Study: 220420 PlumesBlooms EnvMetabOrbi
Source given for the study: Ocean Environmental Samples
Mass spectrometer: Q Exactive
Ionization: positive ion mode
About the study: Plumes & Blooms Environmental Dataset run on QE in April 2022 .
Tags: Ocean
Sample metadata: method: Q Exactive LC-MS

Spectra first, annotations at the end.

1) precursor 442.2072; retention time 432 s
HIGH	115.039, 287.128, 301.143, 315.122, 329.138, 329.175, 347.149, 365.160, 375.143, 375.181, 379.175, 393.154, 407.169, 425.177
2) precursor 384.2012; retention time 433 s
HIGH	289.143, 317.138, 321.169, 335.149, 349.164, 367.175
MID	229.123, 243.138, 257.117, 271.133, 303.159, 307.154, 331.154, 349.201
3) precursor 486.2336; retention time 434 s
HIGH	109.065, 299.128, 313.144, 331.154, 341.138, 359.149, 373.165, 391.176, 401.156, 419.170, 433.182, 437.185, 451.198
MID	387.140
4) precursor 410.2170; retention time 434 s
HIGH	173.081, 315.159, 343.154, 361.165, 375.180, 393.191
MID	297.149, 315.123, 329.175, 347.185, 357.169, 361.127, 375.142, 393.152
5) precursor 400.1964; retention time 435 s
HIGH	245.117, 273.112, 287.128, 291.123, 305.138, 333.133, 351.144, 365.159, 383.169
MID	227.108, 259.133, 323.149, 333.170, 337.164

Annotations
1 (442.2072): C21H32NO9+; most likely C21H28O9 as [M+NH4]+. No structure assigned.
Peaks: 407.169 C21H27O8+ (loss of H2O + NH3); 393.154 C20H25O8+ (loss of CH7NO); 379.175 C20H27O7+ (loss of CH5NO2); 375.143 C20H23O7+ (loss of CH9NO2); 365.160 C19H25O7+ (loss of C2H7NO2); 347.149 C19H23O6+ (loss of C2H9NO3); 329.175 C20H25O4+ (loss of CH7NO5); 329.138 C19H21O5+ (loss of C2H11NO4); 315.122 C18H19O5+ (loss of C3H13NO4); 301.143 C18H21O4+ (loss of C3H11NO5); 115.039 C5H7O3+
2 (384.2012): C19H30NO7+; most likely C19H26O7 as [M+NH4]+. No structure assigned.
Peaks: 367.175 C19H27O7+ (loss of NH3); 349.164 C19H25O6+ (loss of H2O + NH3); 335.149 C18H23O6+ (loss of CH7NO); 331.154 C19H23O5+ (loss of 2 H2O + NH3); 321.169 C18H25O5+ (loss of CH5NO2); 317.138 C18H21O5+ (loss of CH9NO2); 307.154 C17H23O5+ (loss of C2H7NO2); 303.159 C18H23O4+ (loss of CH7NO3); 289.143 C17H21O4+ (loss of C2H9NO3); 271.133 C17H19O3+ (loss of C2H11NO4); 257.117 C16H17O3+ (loss of C3H13NO4); 243.138 C16H19O2+ (loss of C3H11NO5)
3 (486.2336): C23H36NO10+; most likely C23H32O10 as [M+NH4]+. No structure assigned.
Peaks: 419.170 C22H27O8+ (loss of CH9NO2); 391.176 C21H27O7+ (loss of C2H9NO3); 373.165 C21H25O6+ (loss of C2H11NO4); 359.149 C20H23O6+ (loss of C3H13NO4); 341.138 C20H21O5+ (loss of C3H15NO5); 109.065 C7H9O+
4 (410.2170): C21H32NO7+; most likely C21H28O7 as [M+NH4]+. No structure assigned.
Peaks: 393.191 C21H29O7+ (loss of NH3); 375.180 C21H27O6+ (loss of H2O + NH3); 361.165 C20H25O6+ (loss of CH7NO); 357.169 C21H25O5+ (loss of 2 H2O + NH3); 347.185 C20H27O5+ (loss of CH5NO2); 343.154 C20H23O5+ (loss of CH9NO2); 329.175 C20H25O4+ (loss of CH7NO3); 315.159 C19H23O4+ (loss of C2H9NO3); 315.123 C18H19O5+ (loss of C3H13NO2); 297.149 C19H21O3+ (loss of C2H11NO4); 173.081 C8H13O4+
5 (400.1964): C19H30NO8+; most likely C19H26O8 as [M+NH4]+. No structure assigned.
Peaks: 383.169 C19H27O8+ (loss of NH3); 365.159 C19H25O7+ (loss of H2O + NH3); 351.144 C18H23O7+ (loss of CH7NO); 337.164 C18H25O6+ (loss of CH5NO2); 333.133 C18H21O6+ (loss of CH9NO2); 323.149 C17H23O6+ (loss of C2H7NO2); 305.138 C17H21O5+ (loss of C2H9NO3); 291.123 C16H19O5+ (loss of C3H11NO3); 287.128 C17H19O4+ (loss of C2H11NO4); 273.112 C16H17O4+ (loss of C3H13NO4); 259.133 C16H19O3+ (loss of C3H11NO5)
